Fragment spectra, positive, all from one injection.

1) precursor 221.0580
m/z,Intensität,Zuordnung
107.059,33.11,C6H7N2+
108.067,71.63,
109.069,6.50,
120.080,11.19,C8H10N+
149.021,6.56,
159.078,12.52,
168.055,4.48,
169.065,5.01,
170.067,5.49,
185.081,87.70,C10H9N4+
186.088,100.00,
187.091,13.38,
219.040,4.80,
221.059,27.56,C10H10ClN4+ (precursor)
Which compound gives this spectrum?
Ion formula C10H10ClN4+; adduct and structure open. (p = 1.00). RT 0.7 min.

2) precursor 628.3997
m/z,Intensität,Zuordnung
172.069,94.04,
186.123,37.89,C8H16N3O2+
199.179,100.00,C11H23N2O+
227.174,79.74,C12H23N2O2+
271.141,71.68,
284.194,46.09,
285.154,54.88,
353.219,40.75,
356.230,28.96,
370.241,46.58,
398.240,36.52,C18H32N5O5+
452.285,43.24,
497.307,56.01,
628.401,39.62,C29H54N7O8+ (precursor)
What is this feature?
Ion C29H54N7O8+, likely [M+H]+ of C29H53N7O8; structure open. (p = 0.96). RT 4.6 min.

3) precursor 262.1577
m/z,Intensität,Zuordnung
153.069,5.27,C12H9+
178.076,6.44,
190.076,7.04,
191.084,22.41,C15H11+
203.086,6.65,C16H11+
204.092,8.26,
205.101,15.87,C16H13+
215.085,98.00,
216.092,100.00,
217.096,12.72,
228.093,6.07,
229.099,15.14,
231.116,29.71,C18H15+
232.117,7.61,
What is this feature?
Ion formula C19H20N+; adduct and structure open. (p = 1.00). RT 5.7 min.

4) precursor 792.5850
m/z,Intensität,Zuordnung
184.073,53.12,C5H15NO4P+
184.115,3.78,
185.075,4.98,
265.252,3.21,C18H33O+
342.310,3.54,
352.280,3.73,
460.272,3.59,
600.785,3.40,
605.547,17.13,C39H73O4+
606.546,12.59,C38H72NO4+
788.746,3.49,
789.561,4.02,
790.584,5.12,
792.582,100.00,C46H83NO7P+ (precursor)
What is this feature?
ether phosphatidylcholine; PC O-38:6; C46H82NO7P; [M+H]+. Only the total of carbons and double bonds is known. RT 12.0 min.

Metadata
Organism: Homo sapiens
Instrument: maXis
Study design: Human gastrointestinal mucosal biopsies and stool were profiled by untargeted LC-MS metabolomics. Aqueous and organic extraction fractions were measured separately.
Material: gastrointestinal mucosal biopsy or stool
Method: aqueous extract, maXis
Data set: Human dataset
